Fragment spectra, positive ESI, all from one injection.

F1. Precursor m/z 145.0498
67.0418 <111> 67.0544 <136>(C5H7+) 71.0493 <353>(C4H7O+) 85.0285 <146>(C4H5O2+) 99.0441 <999>(C5H7O2+) 102.0914 <150> 113.0294 <234> 117.0699 <135> 118.0652 <157> 122.0193 <300> 126.0373 <266> 127.0392 <312>(C6H7O3+) 139.0727 <119> 145.0506 <981>(C6H9O4+ precursor)
Assignment: The ion is C6H9O4+. (p = 1.00). Eluted at 0.5 min.

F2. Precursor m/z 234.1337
67.0544 <108>(C5H7+) 70.0652 <121> 85.0648 <209>(C5H9O+) 93.0699 <134>(C7H9+) 121.0648 <103>(C8H9O+) 135.0805 <132>(C9H11O+) 139.0392 <138>(C7H7O3+) 139.0754 <457>(C8H11O2+) 153.0910 <136>(C9H13O2+) 175.0750 <105> 181.0860 <420>(C10H13O3+) 189.0909 <119> 199.0967 <999>(C10H15O4+) 217.0862 <316>
Assignment: Ion C10H20NO5+, likely [M+NH4]+ of C10H16O5; structure open. (p = 0.99). Eluted at 0.8 min.
Ranked candidates for C10H16O5 [M+NH4]+: 41% Decarestrictine M, CC(O)CC1OC(=O)CC2CC(O)C1O2; 11% Cephalosporolide C, CC1CCC(=O)CC(O)C(O)CC(=O)O1; 5% Botryolide D, CC1CC(O)C(=O)CCC(O)CC(=O)O1; 4% Decarestrictine G, CC1CCC(O)C(O)CC(=O)CC(=O)O1; 39% other

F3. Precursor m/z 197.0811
83.0491 <222>(C5H7O+) 97.0284 <145>(C5H5O2+) 111.0804 <157>(C7H11O+) 115.0389 <152>(C5H7O3+) 125.0233 <555>(C6H5O3+) 125.0596 <333>(C7H9O2+) 137.0597 <217>(C8H9O2+) 139.0389 <371>(C7H7O3+) 139.0752 <265>(C8H11O2+) 142.0498 <461> 153.0909 <999>(C9H13O2+) 180.1018 <312> 181.0858 <493> 197.0809 <227>(C10H13O4+ precursor)
Assignment: The ion is C10H13O4+. (p = 0.99). Eluted at 0.7 min.

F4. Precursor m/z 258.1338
70.0653 <999>(C4H8N+) 74.0601 <254>(C3H8NO+) 100.0758 <345>(C5H10NO+) 112.0758 <92>(C6H10NO+) 127.0754 <172>(C7H11O2+) 167.0704 <545>(C9H11O3+) 176.1072 <100>(C11H14NO+) 194.1178 <393>(C11H16NO2+) 196.1336 <91>(C11H18NO2+) 198.1126 <247>(C10H16NO3+) 222.1126 <353>(C12H16NO3+) 240.1233 <511>(C12H18NO4+) 241.1333 <141> 258.1337 <174>(C12H20NO5+ precursor)
Assignment: Ion C12H20NO5+, likely [M+H]+ of C12H19NO5; structure open. (p = 0.84). Eluted at 0.8 min.

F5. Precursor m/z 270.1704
70.0652 <399>(C4H8N+) 72.0809 <30>(C4H10N+) 82.0652 <61>(C5H8N+) 84.0808 <133>(C5H10N+) 86.0601 <83>(C4H8NO+) 95.0856 <51>(C7H11+) 112.0757 <50>(C6H10NO+) 113.9637 <43> 183.1027 <29>(C10H15O3+) 184.0970 <71>(C9H14NO3+) 238.1438 <178>(C13H20NO3+) 252.1596 <87>(C14H22NO3+) 253.1341 <80> 270.1703 <999>(C14H24NO4+ precursor)
Assignment: Ion C14H24NO4+; neutral C14H23NO4, RDBE 4; structure open. Eluted at 0.6 min.

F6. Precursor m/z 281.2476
55.0546 <358> 57.0702 <390>(C4H9+) 69.0700 <954>(C5H9+) 70.0652 <379> 81.0699 <593>(C6H9+) 83.0855 <959>(C6H11+) 95.0856 <680>(C7H11+) 97.1012 <999>(C7H13+) 109.1013 <492>(C8H13+) 111.1169 <541>(C8H15+) 133.1013 <365>(C10H13+) 136.0618 <536> 245.2265 <735>(C18H29+) 263.2370 <623>(C18H31O+)
Assignment: Lipid FA 18:2 (C18H32O2, [M+H]+), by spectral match. Double-bond position and branching are not determined. Class: fatty acid. Eluted at 0.7 min.

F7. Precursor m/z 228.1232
69.0700 <53>(C5H9+) 70.0652 <889>(C4H8N+) 71.0492 <122>(C4H7O+) 113.0598 <59>(C6H9O2+) 113.9638 <115> 114.0551 <129>(C5H8NO2+) 115.0754 <52>(C6H11O2+) 126.0914 <46>(C7H12NO+) 131.9743 <70> 151.0729 <98> 156.1020 <354>(C8H14NO2+) 170.1176 <999>(C9H16NO2+) 210.1125 <92>(C11H16NO3+) 228.1234 <122>(C11H18NO4+ precursor)
Assignment: The ion is C11H18NO4+. (p = 0.99). Eluted at 0.5 min.

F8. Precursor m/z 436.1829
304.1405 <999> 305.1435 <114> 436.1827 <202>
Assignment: No confident match or formula. Eluted at 0.5 min.

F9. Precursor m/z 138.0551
67.0544 <21>(C5H7+) 81.0700 <19> 83.0492 <21>(C5H7O+) 93.0699 <29> 94.0652 <175>(C6H8N+) 95.0492 <48>(C6H7O+) 97.0285 <24>(C5H5O2+) 109.0761 <23> 110.0602 <22>(C6H8NO+) 111.0441 <20>(C6H7O2+) 120.0445 <91>(C7H6NO+) 121.0285 <63>(C7H5O2+) 121.0761 <80> 138.0551 <999>(C7H8NO2+ precursor)
Assignment: The ion is C7H8NO2+. (p = 1.00). Eluted at 0.6 min.

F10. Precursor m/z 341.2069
70.0653 <999>(C4H8N+) 71.0686 <33> 82.0654 <24> 96.0808 <58>(C6H10N+) 140.1073 <57>(C8H14NO+) 142.1227 <32> 158.1177 <62>(C8H16NO2+) 218.1179 <64> 236.1284 <42>(C13H18NO3+) 254.1389 <182>(C13H20NO4+) 278.0504 <24> 301.0592 <22> 319.0719 <26> 341.2088 <55>(C17H29N2O5+ precursor)
Assignment: Ion C17H29N2O5+, likely [M+H]+ of C17H28N2O5; structure open. (p = 0.78). Eluted at 0.6 min.

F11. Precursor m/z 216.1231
70.0653 <28> 71.0493 <29> 85.0648 <38> 97.0285 <30> 97.0648 <28> 124.0758 <34> 139.0729 <263> 151.0731 <107> 181.0861 <29> 184.0970 <999>(C9H14NO3+) 185.1005 <51> 197.0807 <27> 198.1126 <45>(C10H16NO3+) 216.1234 <112>(C10H18NO4+ precursor)
Assignment: The ion is C10H18NO4+. May be an in-source fragment. (p = 0.99). Eluted at 0.6 min.

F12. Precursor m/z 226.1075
70.0652 <999>(C4H8N+) 71.0492 <20> 83.0491 <20> 86.0600 <31> 112.0757 <23> 113.0597 <44>(C6H9O2+) 126.0914 <115>(C7H12NO+) 139.0391 <115>(C7H7O3+) 165.0885 <40> 180.1018 <30> 216.0542 <24> 226.1071 <98>(C11H16NO4+ precursor)
Assignment: Ion C11H16NO4+, likely [M+H]+ of C11H15NO4; structure open. (p = 0.77). Eluted at 0.7 min.

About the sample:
Species named by the depositors: Alternaria
Acquired on: Q Exactive
Run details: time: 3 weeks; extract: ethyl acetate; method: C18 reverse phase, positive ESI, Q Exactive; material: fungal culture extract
Study: Chemical and Genetic Fungal Diversity
Keywords: LCMS, ALTERNARIA
Accession: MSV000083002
